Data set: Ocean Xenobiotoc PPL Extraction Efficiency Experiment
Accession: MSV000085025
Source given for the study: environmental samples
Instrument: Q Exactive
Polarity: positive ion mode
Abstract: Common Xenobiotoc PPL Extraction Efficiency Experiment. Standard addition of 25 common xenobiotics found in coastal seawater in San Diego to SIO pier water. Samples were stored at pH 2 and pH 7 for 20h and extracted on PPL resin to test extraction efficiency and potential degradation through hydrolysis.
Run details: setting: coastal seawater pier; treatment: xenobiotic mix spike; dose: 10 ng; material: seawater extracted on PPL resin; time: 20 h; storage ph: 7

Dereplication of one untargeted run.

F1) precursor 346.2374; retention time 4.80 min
83.050 : 1 (C5H7O+)
91.055 : 2 (C7H7+)
93.070 : 2 (C7H9+)
100.076 : 5 (C5H10NO+)
105.070 : 8 (C8H9+)
107.086 : 1 (C8H11+)
112.076 : 1 (C6H10NO+)
123.081 : 2
143.086 : 1 (C11H11+)
145.101 : 2 (C11H13+)
149.096 : 5 (C10H13O+ (C11H19NO2 lost))
156.093 : 1
162.128 : 2 (C11H16N+ (C10H16O3 lost))
163.112 : 2 (C11H15O+ (C10H17NO2 lost))
165.127 : 1 (C11H17O+ (C10H15NO2 lost))
171.117 : 9 (C13H15+ (C8H17NO3 lost))
189.128 : 2 (C13H17O+ (C8H15NO2 lost))
190.123 : 23 (C12H16NO+ (C9H16O2 lost))
191.106 : 2 (C12H15O2+ (C9H17NO lost))
268.108 : 3
293.139 : 2
302.212 : 2 (C19H28NO2+ (C2H4O lost))
311.148 : 2
314.032 : 1
328.124 : 1
328.158 : 1
328.228 : 1 (C21H30NO2+ (H2O lost))
346.238 : 100 (C21H32NO3+ (precursor))
What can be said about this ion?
Composition C21H32NO3+; not identified further.

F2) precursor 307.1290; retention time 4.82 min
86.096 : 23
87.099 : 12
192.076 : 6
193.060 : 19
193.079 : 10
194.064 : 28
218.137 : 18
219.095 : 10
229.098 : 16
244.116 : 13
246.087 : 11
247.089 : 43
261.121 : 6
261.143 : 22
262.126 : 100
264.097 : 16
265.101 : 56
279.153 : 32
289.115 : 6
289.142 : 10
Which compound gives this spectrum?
Unassigned.

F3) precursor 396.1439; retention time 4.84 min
158.060 : 100 (C10H8NO+)
205.049 : 6 (C11H9O4+ (C11H13NO2 lost))
220.073 : 14 (C12H12O4+•)
297.147 : 5
315.121 : 4
315.157 : 7
330.076 : 9
333.131 : 5
343.152 : 9
346.107 : 16 (C21H16NO4+ (CH6O2 lost))
348.087 : 11 (C20H14NO5+ (C2H8O lost))
360.121 : 15
361.125 : 8
361.163 : 12
363.109 : 5
378.132 : 42
379.136 : 7
379.174 : 9
396.142 : 43 (C22H22NO6+ (precursor))
What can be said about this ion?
Likely formula C22H21NO6 ([M+H]+, ion C22H22NO6+).

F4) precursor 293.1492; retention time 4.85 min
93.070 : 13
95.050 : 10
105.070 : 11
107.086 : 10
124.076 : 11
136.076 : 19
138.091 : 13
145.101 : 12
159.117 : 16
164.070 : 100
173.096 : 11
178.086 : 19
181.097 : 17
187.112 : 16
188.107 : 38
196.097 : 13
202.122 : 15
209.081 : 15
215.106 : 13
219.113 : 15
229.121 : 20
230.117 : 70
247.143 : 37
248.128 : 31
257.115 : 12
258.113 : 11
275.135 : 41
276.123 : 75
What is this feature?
Unknown.

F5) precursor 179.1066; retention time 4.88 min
79.055 : 6 (C6H7+ (C5H8O2 lost))
81.070 : 8 (C6H9+ (C5H6O2 lost))
85.029 : 9 (C4H5O2+ (C7H10 lost))
91.055 : 14 (C7H7+ (C4H8O2 lost))
93.070 : 16 (C7H9+ (C4H6O2 lost))
95.050 : 9 (C6H7O+ (C5H8O lost))
95.086 : 7 (C7H11+ (C4H4O2 lost))
105.070 : 28 (C8H9+ (C3H6O2 lost))
107.086 : 28 (C8H11+ (C3H4O2 lost))
109.065 : 9 (C7H9O+ (C4H6O lost))
109.101 : 9 (C8H13+ (C3H2O2 lost))
119.086 : 26 (C9H11+ (C2H4O2 lost))
121.065 : 11 (C8H9O+ (C3H6O lost))
121.101 : 8
123.081 : 25
123.117 : 5 (C9H15+ (C2O2 lost))
124.076 : 5
133.065 : 8 (C9H9O+ (C2H6O lost))
133.101 : 61
135.081 : 6 (C9H11O+ (C2H4O lost))
135.117 : 7 (C10H15+ (CO2 lost))
137.060 : 6 (C8H9O2+ (C3H6 lost))
137.096 : 23 (C9H13O+ (C2H2O lost))
151.112 : 44 (C10H15O+ (CO lost))
161.060 : 10
161.096 : 38 (C11H13O+ (H2O lost))
161.108 : 5
179.106 : 100 (C11H15O2+ (precursor))
Best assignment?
Composition C11H15O2+; not identified further.

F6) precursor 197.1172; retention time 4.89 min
91.055 : 6 (C7H7+ (C4H10O3 lost))
93.070 : 12 (C7H9+ (C4H8O3 lost))
105.070 : 9 (C8H9+ (C3H8O3 lost))
107.086 : 38 (C8H11+ (C3H6O3 lost))
109.101 : 6 (C8H13+ (C3H4O3 lost))
119.086 : 6 (C9H11+ (C2H6O3 lost))
121.065 : 5 (C8H9O+ (C3H8O2 lost))
133.101 : 40
135.117 : 56 (C10H15+ (CH2O3 lost))
137.096 : 7 (C9H13O+ (C2H4O2 lost))
151.112 : 8 (C10H15O+ (CH2O2 lost))
161.096 : 31 (C11H13O+ (2 H2O lost))
179.106 : 100 (C11H15O2+ (H2O lost))
197.117 : 86 (C11H17O3+ (precursor))
What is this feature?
C11H16O3, seen as [M+H]+. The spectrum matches Loliolide, CC1(C)CC(O)CC2(C)OC(=O)C=C12 (MSI level 2). Stereochemistry is not determined. Belongs to Benzofurans.

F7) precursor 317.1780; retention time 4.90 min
79.055 : 4 (C6H7+)
81.070 : 15 (C6H9+)
83.086 : 5 (C6H11+)
93.070 : 12 (C7H9+)
95.050 : 4 (C6H7O+)
95.086 : 13 (C7H11+)
101.042 : 3 (C5H9S+)
105.070 : 3 (C8H9+)
107.086 : 9 (C8H11+)
109.065 : 3 (C7H9O+)
109.101 : 3 (C8H13+)
119.086 : 3 (C9H11+ (C7H18O4S lost))
121.065 : 7 (C8H9O+ (C8H20O3S lost))
121.101 : 5
123.117 : 8 (C9H15+ (C7H14O4S lost))
131.016 : 3 (C5H7O2S+ (C11H22O2 lost))
131.086 : 4 (C10H11+ (C6H18O4S lost))
135.080 : 5 (C9H11O+ (C7H18O3S lost))
135.117 : 2 (C10H15+ (C6H14O4S lost))
145.101 : 3 (C11H13+ (C5H16O4S lost))
149.132 : 3 (C11H17+ (C5H12O4S lost))
153.091 : 3 (C9H13O2+ (C7H16O2S lost))
163.075 : 6 (C10H11O2+ (C6H18O2S lost))
163.148 : 2 (C12H19+ (C4H10O4S lost))
173.132 : 9 (C13H17+ (C3H12O4S lost))
181.086 : 5 (C10H13O3+ (C6H16OS lost))
229.089 : 5 (C11H17O3S+ (C5H12O lost))
317.178 : 100 (C16H29O4S+ (precursor))
What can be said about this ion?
Formula only (level 4): C16H28O4S, [M+H]+.

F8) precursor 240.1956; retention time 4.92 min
86.061 : 16 (C4H8NO+ (C10H18O lost))
87.045 : 29 (C4H7O2+ (C10H19N lost))
98.060 : 7 (C5H8NO+ (C9H18O lost))
104.071 : 100 (C4H10NO2+ (C10H16 lost))
116.071 : 10 (C5H10NO2+ (C9H16 lost))
170.117 : 11 (C9H16NO2+ (C5H10 lost))
172.133 : 50 (C9H18NO2+ (C5H8 lost))
240.196 : 66 (C14H26NO2+ (precursor))
Which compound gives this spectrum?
Likely formula C14H25NO2 ([M+H]+, ion C14H26NO2+).
Structure candidates for C14H25NO2 [M+H]+, most likely first: CC(C)=CCN(CC=C(C)C)CCCC(=O)O (in silico), p=11%; other, p=89%

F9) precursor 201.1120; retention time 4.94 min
91.055 : 21 (C7H7+ (C3H10O4 lost))
93.070 : 14 (C7H9+ (C3H8O4 lost))
95.086 : 25 (C7H11+ (C3H6O4 lost))
101.024 : 15 (C4H5O3+ (C6H12O lost))
109.101 : 19 (C8H13+ (C2H4O4 lost))
119.086 : 100 (C9H11+ (CH6O4 lost))
137.096 : 92 (C9H13O+ (CH2O2 + H2O lost))
147.080 : 11 (C10H11O+ (3 H2O lost))
155.106 : 6 (C9H15O2+ (CH2O2 lost))
165.091 : 11 (C10H13O2+ (2 H2O lost))
183.102 : 5 (C10H15O3+ (H2O lost))
201.112 : 40 (C10H17O4+ (precursor))
Best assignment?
Composition C10H17O4+; not identified further.

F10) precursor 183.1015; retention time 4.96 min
79.055 : 7 (C6H7+ (C4H8O3 lost))
81.070 : 10 (C6H9+ (C4H6O3 lost))
85.065 : 4 (C5H9O+ (C5H6O2 lost))
91.055 : 50 (C7H7+ (C3H8O3 lost))
93.070 : 30 (C7H9+ (C3H6O3 lost))
95.050 : 9 (C6H7O+ (C4H8O2 lost))
95.086 : 60 (C7H11+ (C3H4O3 lost))
97.065 : 5 (C6H9O+ (C4H6O2 lost))
101.024 : 6 (C4H5O3+ (C6H10 lost))
105.070 : 8 (C8H9+ (C2H6O3 lost))
107.086 : 8 (C8H11+ (C2H4O3 lost))
109.065 : 8 (C7H9O+ (C3H6O2 lost))
109.101 : 38 (C8H13+ (C2H2O3 lost))
113.060 : 8 (C6H9O2+ (C4H6O lost))
113.964 : 23
119.086 : 100 (C9H11+ (CH2O2 + H2O lost))
121.101 : 10
123.081 : 51
123.117 : 4
131.974 : 5
137.042 : 13
137.096 : 59 (C9H13O+ (CH2O2 lost))
141.959 : 4
147.080 : 14 (C10H11O+ (2 H2O lost))
165.091 : 20 (C10H13O2+ (H2O lost))
165.110 : 7
165.127 : 4
183.101 : 22 (C10H15O3+ (precursor))
Annotation?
Composition C10H15O3+; not identified further.

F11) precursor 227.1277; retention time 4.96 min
81.070 : 9 (C6H9+ (C6H10O4 lost))
91.055 : 7 (C7H7+ (C5H12O4 lost))
93.070 : 10 (C7H9+ (C5H10O4 lost))
95.050 : 7 (C6H7O+ (C6H12O3 lost))
97.065 : 7 (C6H9O+ (C6H10O3 lost))
97.102 : 9 (C7H13+ (C5H6O4 lost))
99.044 : 16 (C5H7O2+ (C7H12O2 lost))
105.070 : 9 (C8H9+ (C4H10O4 lost))
107.086 : 16 (C8H11+ (C4H8O4 lost))
109.065 : 37 (C7H9O+ (C5H10O3 lost))
111.044 : 10 (C6H7O2+ (C6H12O2 lost))
113.060 : 22 (C6H9O2+ (C6H10O2 lost))
119.086 : 7 (C9H11+ (C3H8O4 lost))
121.101 : 44
123.081 : 100
125.096 : 14 (C8H13O+ (C4H6O3 lost))
135.080 : 19 (C9H11O+ (C3H8O3 lost))
139.112 : 9 (C9H15O+ (C3H4O3 lost))
145.101 : 15 (C11H13+ (CH6O4 lost))
149.096 : 38 (C10H13O+ (C2H6O3 lost))
163.112 : 30 (C11H15O+ (CH2O2 + H2O lost))
167.107 : 9 (C10H15O2+ (C2H4O2 lost))
169.086 : 43 (C9H13O3+ (C3H6O lost))
173.096 : 9 (C12H13O+ (3 H2O lost))
181.122 : 7 (C11H17O2+ (CH2O2 lost))
191.107 : 35 (C12H15O2+ (2 H2O lost))
209.117 : 18 (C12H17O3+ (H2O lost))
227.128 : 36 (C12H19O4+ (precursor))
Which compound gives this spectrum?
Composition C12H19O4+; not identified further.

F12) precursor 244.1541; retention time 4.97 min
93.070 : 10 (C7H9+ (C5H13NO4 lost))
95.086 : 9 (C7H11+ (C5H11NO4 lost))
97.065 : 5 (C6H9O+ (C6H13NO3 lost))
99.045 : 24 (C5H7O2+ (C7H15NO2 lost))
101.060 : 5 (C5H9O2+ (C7H13NO2 lost))
105.070 : 6 (C8H9+ (C4H13NO4 lost))
107.086 : 15 (C8H11+ (C4H11NO4 lost))
109.065 : 34 (C7H9O+ (C5H13NO3 lost))
111.044 : 6 (C6H7O2+ (C6H15NO2 lost))
111.081 : 7 (C7H11O+ (C5H11NO3 lost))
113.060 : 11 (C6H9O2+ (C6H13NO2 lost))
121.101 : 77
123.081 : 100
125.096 : 6 (C8H13O+ (C4H9NO3 lost))
135.081 : 13 (C9H11O+ (C3H11NO3 lost))
139.112 : 16 (C9H15O+ (C3H7NO3 lost))
145.101 : 8 (C11H13+ (CH9NO4 lost))
149.096 : 55 (C10H13O+ (C2H9NO3 lost))
151.075 : 6 (C9H11O2+ (C3H11NO2 lost))
163.112 : 24 (C11H15O+ (CH7NO3 lost))
167.107 : 66 (C10H15O2+ (C2H7NO2 lost))
169.086 : 51 (C9H13O3+ (C3H9NO lost))
173.096 : 5 (C12H13O+ (H9NO3 lost))
181.122 : 15 (C11H17O2+ (CH5NO2 lost))
185.117 : 5 (C10H17O3+ (C2H5NO lost))
191.107 : 28 (C12H15O2+ (2 H2O + NH3 lost))
209.117 : 34 (C12H17O3+ (H2O + NH3 lost))
227.128 : 40 (C12H19O4+ (NH3 lost))
Annotation?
Composition C12H22NO4+; not identified further.

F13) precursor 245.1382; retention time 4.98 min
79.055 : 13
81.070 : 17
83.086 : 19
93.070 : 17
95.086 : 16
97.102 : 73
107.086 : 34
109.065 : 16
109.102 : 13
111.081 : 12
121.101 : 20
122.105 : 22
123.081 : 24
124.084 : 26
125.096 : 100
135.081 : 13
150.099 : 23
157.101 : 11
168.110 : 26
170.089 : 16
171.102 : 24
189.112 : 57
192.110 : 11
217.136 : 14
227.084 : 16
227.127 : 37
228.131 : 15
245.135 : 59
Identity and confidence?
No annotation.

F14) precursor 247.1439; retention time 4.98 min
174.091 : 17 (C11H12NO+ (C3H7NO lost))
174.128 : 12 (C12H16N+ (C2H3NO2 lost))
202.123 : 100 (C13H16NO+ (CH3NO lost))
212.107 : 10 (C14H14NO+ (H2O + NH3 lost))
230.117 : 30 (C14H16NO2+ (NH3 lost))
247.144 : 61 (C14H19N2O2+ (precursor))
What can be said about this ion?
Composition C14H19N2O2+; not identified further.

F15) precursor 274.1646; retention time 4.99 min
101.060 : 36 (C5H9O2+ (C8H15NO3 lost))
107.086 : 5 (C8H11+ (C5H13NO5 lost))
109.065 : 16 (C7H9O+ (C6H15NO4 lost))
111.044 : 38 (C6H7O2+ (C7H17NO3 lost))
111.081 : 54 (C7H11O+ (C6H13NO4 lost))
113.060 : 57 (C6H9O2+ (C7H15NO3 lost))
123.117 : 6 (C9H15+ (C4H9NO5 lost))
133.101 : 4
147.117 : 15 (C11H15+ (C2H9NO5 lost))
151.112 : 19 (C10H15O+ (C3H9NO4 lost))
165.127 : 8 (C11H17O+ (C2H7NO4 lost))
169.122 : 9 (C10H17O2+ (C3H7NO3 lost))
175.112 : 28 (C12H15O+ (CH9NO4 lost))
183.102 : 4 (C10H15O3+ (C3H9NO2 lost))
183.138 : 6 (C11H19O2+ (C2H5NO3 lost))
193.122 : 80 (C12H17O2+ (CH7NO3 lost))
203.107 : 17 (C13H15O2+ (H9NO3 lost))
211.133 : 41 (C12H19O3+ (CH5NO2 lost))
221.117 : 64 (C13H17O3+ (2 H2O + NH3 lost))
239.128 : 100 (C13H19O4+ (H2O + NH3 lost))
257.138 : 33 (C13H21O5+ (NH3 lost))
Identity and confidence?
Composition C13H24NO5+; not identified further.

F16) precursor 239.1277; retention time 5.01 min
81.071 : 17 (C6H9+ (C7H10O4 lost))
93.070 : 23 (C7H9+ (C6H10O4 lost))
95.086 : 18 (C7H11+ (C6H8O4 lost))
105.070 : 20 (C8H9+ (C5H10O4 lost))
107.086 : 41 (C8H11+ (C5H8O4 lost))
109.065 : 38 (C7H9O+ (C6H10O3 lost))
109.101 : 25
111.044 : 36
111.081 : 24
119.086 : 25 (C9H11+ (C4H8O4 lost))
121.101 : 22
123.081 : 32
133.101 : 44
135.081 : 28 (C9H11O+ (C4H8O3 lost))
137.060 : 38
137.096 : 28 (C9H13O+ (C4H6O3 lost))
147.117 : 31 (C11H15+ (C2H4O4 lost))
151.112 : 27 (C10H15O+ (C3H4O3 lost))
153.055 : 17
161.096 : 45 (C11H13O+ (C2H6O3 lost))
163.075 : 23 (C10H11O2+ (C3H8O2 lost))
175.112 : 62 (C12H15O+ (CH2O2 + H2O lost))
179.107 : 74 (C11H15O2+ (C2H4O2 lost))
181.086 : 32 (C10H13O3+ (C3H6O lost))
193.122 : 53 (C12H17O2+ (CH2O2 lost))
203.107 : 43 (C13H15O2+ (2 H2O lost))
221.117 : 100 (C13H17O3+ (H2O lost))
239.127 : 88 (C13H19O4+ (precursor))
What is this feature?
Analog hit: artemisinin | CC1CCC2C(C)C(=O)OC3OC4(C)CCC1C32OO4 | [M+H-H2O]+ | delta -26.0157 | -C2H2. That gives C13H19O4+. Treat the relationship as a lead only. May be an in-source fragment of F15.

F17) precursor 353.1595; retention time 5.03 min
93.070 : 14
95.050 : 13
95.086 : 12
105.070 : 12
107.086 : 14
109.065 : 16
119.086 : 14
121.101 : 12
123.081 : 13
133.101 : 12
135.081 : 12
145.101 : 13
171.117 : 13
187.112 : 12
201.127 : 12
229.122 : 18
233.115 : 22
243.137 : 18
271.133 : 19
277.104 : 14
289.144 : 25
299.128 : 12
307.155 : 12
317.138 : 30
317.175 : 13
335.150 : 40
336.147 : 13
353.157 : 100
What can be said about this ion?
No confident match or formula.

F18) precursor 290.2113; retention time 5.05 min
91.055 : 1 (C7H7+ (C11H21NO2 lost))
93.070 : 2 (C7H9+ (C11H19NO2 lost))
95.086 : 2 (C7H11+ (C11H17NO2 lost))
107.086 : 3 (C8H11+ (C10H17NO2 lost))
109.065 : 2 (C7H9O+ (C11H19NO lost))
119.086 : 1 (C9H11+ (C9H17NO2 lost))
121.101 : 1
125.096 : 1 (C8H13O+ (C10H15NO lost))
127.075 : 1 (C7H11O2+ (C11H17N lost))
131.086 : 1 (C10H11+ (C8H17NO2 lost))
134.097 : 3 (C9H12N+ (C9H16O2 lost))
135.080 : 2 (C9H11O+ (C9H17NO lost))
136.112 : 10 (C9H14N+ (C9H14O2 lost))
149.096 : 1 (C10H13O+ (C8H15NO lost))
173.133 : 2 (C13H17+ (C5H11NO2 lost))
177.091 : 1 (C11H13O2+ (C7H15N lost))
195.101 : 1
209.117 : 1
219.138 : 3 (C14H19O2+ (C4H9N lost))
226.123 : 1
237.112 : 1
237.148 : 3
255.123 : 1
255.159 : 2
272.129 : 4
272.167 : 2
272.197 : 2
290.212 : 100 (C18H28NO2+ (precursor))
Identity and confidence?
Composition C18H28NO2+; not identified further.

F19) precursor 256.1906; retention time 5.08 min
84.081 : 7 (C5H10N+ (C9H16O3 lost))
87.045 : 16 (C4H7O2+ (C10H19NO lost))
102.055 : 45 (C4H8NO2+ (C10H18O lost))
120.066 : 100 (C4H10NO3+ (C10H16 lost))
132.066 : 5 (C5H10NO3+ (C9H16 lost))
170.118 : 7 (C9H16NO2+ (C5H10O lost))
188.128 : 59 (C9H18NO3+ (C5H8 lost))
221.117 : 7
239.128 : 7
256.191 : 14 (C14H26NO3+ (precursor))
Identity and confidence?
Composition C14H26NO3+; not identified further.

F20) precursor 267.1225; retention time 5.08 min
83.050 : 70 (C5H7O+ (C9H12O4 lost))
95.050 : 11 (C6H7O+ (C8H12O4 lost))
97.065 : 6 (C6H9O+ (C8H10O4 lost))
107.086 : 6 (C8H11+ (C6H8O5 lost))
113.060 : 11 (C6H9O2+ (C8H10O3 lost))
119.086 : 6 (C9H11+ (C5H8O5 lost))
121.101 : 5
123.044 : 40 (C7H7O2+ (C7H12O3 lost))
123.081 : 6
125.060 : 5 (C7H9O2+ (C7H10O3 lost))
133.101 : 5
141.055 : 34 (C7H9O3+ (C7H10O2 lost))
145.101 : 5 (C11H13+ (C3H6O5 lost))
149.096 : 6 (C10H13O+ (C4H6O4 lost))
151.039 : 26 (C8H7O3+ (C6H12O2 lost))
161.096 : 6 (C11H13O+ (C3H6O4 lost))
169.050 : 75 (C8H9O4+ (C6H10O lost))
189.127 : 6 (C13H17O+ (CH2O4 lost))
203.107 : 5 (C13H15O2+ (CH2O2 + H2O lost))
203.143 : 5
207.138 : 6
209.117 : 8 (C12H17O3+ (C2H2O2 lost))
211.060 : 100 (C10H11O5+ (C4H8 lost))
221.116 : 7
231.138 : 7
249.112 : 8
249.149 : 10
267.122 : 17 (C14H19O5+ (precursor))
Identity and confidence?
Composition C14H19O5+; not identified further.

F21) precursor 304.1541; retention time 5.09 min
82.066 : 13 (C5H8N+)
105.034 : 6 (C7H5O+ benzoyl)
150.091 : 7 (C9H12NO+ (C8H10O3 lost))
182.117 : 100 (C10H16NO2+ from *C1CC2CCC(C1C(=O)OC)N2C)
304.154 : 62 (C17H22NO4+ (precursor))
What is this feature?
[M+H]+, C17H21NO4, COC(=O)C1C(OC(=O)c2ccccc2)CC2CCC1N2C, Cocaine [level 2]. Compound class: Benzene and substituted derivatives.

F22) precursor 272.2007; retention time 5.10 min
107.086 : 1 (C8H11+ (C10H15NO lost))
121.101 : 1
125.060 : 3
158.097 : 4 (C11H12N+ (C7H14O lost))
160.112 : 3 (C11H14N+ (C7H12O lost))
172.112 : 12 (C12H14N+ (C6H12O lost))
177.091 : 1
184.112 : 2 (C13H14N+ (C5H12O lost))
185.119 : 2
186.128 : 2 (C13H16N+ (C5H10O lost))
188.143 : 4 (C13H18N+ (C5H8O lost))
191.106 : 3
195.102 : 1
198.128 : 2 (C14H16N+ (C4H10O lost))
209.117 : 3
212.143 : 4 (C15H18N+ (C3H8O lost))
214.159 : 4 (C15H20N+ (C3H6O lost))
215.167 : 1 (C15H21N+•)
219.102 : 2
219.137 : 1
230.000 : 2
230.154 : 2 (C15H20NO+ (C3H6 lost))
237.112 : 5
254.101 : 2
254.190 : 10 (C18H24N+ (H2O lost))
255.122 : 3
255.171 : 1
272.201 : 100 (C18H26NO+ (precursor))
Identity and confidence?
Composition C18H26NO+; not identified further.
